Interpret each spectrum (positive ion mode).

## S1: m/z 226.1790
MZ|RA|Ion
79.0540|60|C6H7+
81.0696|246|C6H9+
83.0852|214|C6H11+
93.0694|104|C7H9+
95.0850|212|C7H11+
97.0643|66|C6H9O+
97.1007|152|C7H13+
100.0751|54|C5H10NO+
107.0850|194|C8H11+
109.1006|52|C8H13+
110.0959|49|C7H12N+
111.0799|73|C7H11O+
114.0908|51|C6H12NO+
121.1006|167|C9H13+
124.1114|78|C8H14N+
125.0955|39|C8H13O+
131.0849|49|C10H11+ (loss of C3H13NO2)
135.1161|48|C10H15+ (loss of C3H9NO2)
138.1270|60|C9H16N+ (loss of C4H8O2)
162.0067|49|
163.1474|356|C12H19+ (loss of CH5NO2)
173.1317|95|C13H17+ (loss of 2 H2O + NH3)
180.1738|760|C12H22N+ (loss of CH2O2)
181.1577|119|C12H21O+ (loss of CH3NO)
190.1581|44|C13H20N+ (loss of 2 H2O)
198.1842|101|
208.1685|117|C13H22NO+ (loss of H2O)
226.1791|1000|precursor
-> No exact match. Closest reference: Brassylic acid, O=C(O)CCCCCCCCCCCC(=O)O ([M+H-H2O]+ 227.1642), shifted by -0.9840 (+HN -O). Ion formula C13H24NO2+. Most simply O replaced by NH (such as acid to amide), position undetermined. The scaffold is a hypothesis. Retention time: 7.3 min.

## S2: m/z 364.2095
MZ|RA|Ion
147.0796|55|C10H11O+
149.0956|414|C10H13O+
151.0745|62|C9H11O2+
171.1157|56|C13H15+
187.1105|161|C13H15O+
189.1266|213|C13H17O+
193.0845|59|C11H13O3+
213.1258|71|C15H17O+
215.1412|54|C15H19O+
239.1783|72|C18H23+
241.1575|79|C17H21O+
255.1731|192|C18H23O+
257.1891|221|C18H25O+
265.1578|86|C19H21O+ (loss of CH9NO4)
269.1529|91|C18H21O2+ (loss of C2H9NO3)
273.1837|83|C18H25O2+ (loss of C2H5NO3)
283.1676|387|C19H23O2+ (loss of CH7NO3)
285.1830|159|C19H25O2+ (loss of CH5NO3)
287.1614|92|
300.1447|159|
301.1452|84|
301.1778|1000|C19H25O3+ (loss of CH5NO2)
311.1630|290|C20H23O3+ (loss of 2 H2O + NH3)
329.1371|126|
329.1725|896|C20H25O4+ (loss of H2O + NH3)
347.1489|92|
347.1836|572|C20H27O5+ (loss of NH3)
364.2148|66|
-> Ion C20H30NO5+, likely [M+NH4]+ of C20H26O5; structure open. Retention time: 7.4 min.

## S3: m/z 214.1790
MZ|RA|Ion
79.0541|85|C6H7+
81.0697|445|C6H9+
83.0487|32|C5H7O+
83.0852|28|C6H11+
84.0805|28|C5H10N+
85.0645|30|C5H9O+
91.0539|120|C7H7+
93.0694|60|C7H9+
95.0851|165|C7H11+
97.0644|50|C6H9O+
99.0799|47|C6H11O+
100.0757|40|C5H10NO+
105.0694|158|C8H9+
107.0853|54|C8H11+
119.0850|187|C9H11+ (loss of C3H13NO2)
121.1006|135|C9H13+ (loss of C3H11NO2)
123.0798|28|
123.1163|93|C9H15+ (loss of C3H9NO2)
135.1163|28|C10H15+ (loss of C2H9NO2)
137.1320|25|C10H17+ (loss of C2H7NO2)
141.0001|34|
147.1161|353|C11H15+ (loss of CH9NO2)
162.1272|36|C11H16N+ (loss of CH8O2)
164.1426|75|C11H18N+ (loss of CH6O2)
165.1267|148|C11H17O+ (loss of CH7NO)
182.1531|250|C11H20NO+ (loss of CH4O)
197.1525|161|C12H21O2+ (loss of NH3)
214.1792|1000|precursor
-> The ion is C12H24NO2+. Retention time: 7.6 min.

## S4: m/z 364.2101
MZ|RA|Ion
119.0850|111|C9H11+
143.0848|82|C11H11+
145.1003|102|C11H13+
149.0952|135|C10H13O+
157.1005|137|C12H13+
169.1006|87|C13H13+
171.1159|107|C13H15+
173.1318|129|C13H17+
183.1160|89|C14H15+
185.1315|540|C14H17+
193.0850|190|C11H13O3+
213.1628|286|C16H21+
223.1469|223|C17H19+
227.1783|136|C17H23+
237.1622|141|C18H21+
241.1577|228|C17H21O+
255.1733|247|C18H23O+
259.1681|114|C17H23O2+
265.1573|141|C19H21O+ (loss of CH9NO4)
269.1519|195|C18H21O2+ (loss of C2H9NO3)
273.1837|131|C18H25O2+ (loss of C2H5NO3)
283.1676|753|C19H23O2+ (loss of CH7NO3)
287.1625|95|C18H23O3+ (loss of C2H7NO2)
301.1778|1000|C19H25O3+ (loss of CH5NO2)
311.1619|280|C20H23O3+ (loss of 2 H2O + NH3)
329.1729|498|C20H25O4+ (loss of H2O + NH3)
347.1838|517|C20H27O5+ (loss of NH3)
364.2106|423|precursor
-> Ion C20H30NO5+, likely [M+NH4]+ of C20H26O5; structure open. Retention time: 7.6 min.

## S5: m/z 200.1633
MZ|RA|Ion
79.0540|60|C6H7+
81.0696|995|C6H9+
83.0488|25|
83.0852|70|C6H11+
85.0645|555|C5H9O+
91.0538|101|C7H7+
93.0695|44|C7H9+
95.0850|1000|C7H11+
97.0643|87|C6H9O+
97.1006|28|
99.0799|99|C6H11O+
105.0693|151|C8H9+ (loss of C3H13NO2)
107.0850|65|C8H11+ (loss of C3H11NO2)
119.0849|166|C9H11+ (loss of C2H11NO2)
121.1006|145|C9H13+ (loss of C2H9NO2)
123.0799|30|
123.1161|184|C9H15+ (loss of C2H7NO2)
135.1162|30|
137.1318|104|C10H17+ (loss of CH5NO2)
147.1161|655|C11H15+ (loss of 2 H2O + NH3)
153.1267|20|
165.1266|503|C11H17O+ (loss of H2O + NH3)
182.1528|23|
183.1371|245|C11H19O2+ (loss of NH3)
200.1634|99|precursor
-> The ion is C11H22NO2+. Retention time: 7.6 min.

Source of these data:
Source given for the study: environmental samples
Mass spectrometer: Q Exactive
Preparation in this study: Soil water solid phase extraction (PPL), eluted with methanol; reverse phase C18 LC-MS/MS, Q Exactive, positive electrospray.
Material: soil dissolved organic matter
Method: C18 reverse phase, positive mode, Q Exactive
Setting: Amazon rain-forest soil
Extract: solid phase extraction (PPL), methanol
Project: Soil DOM
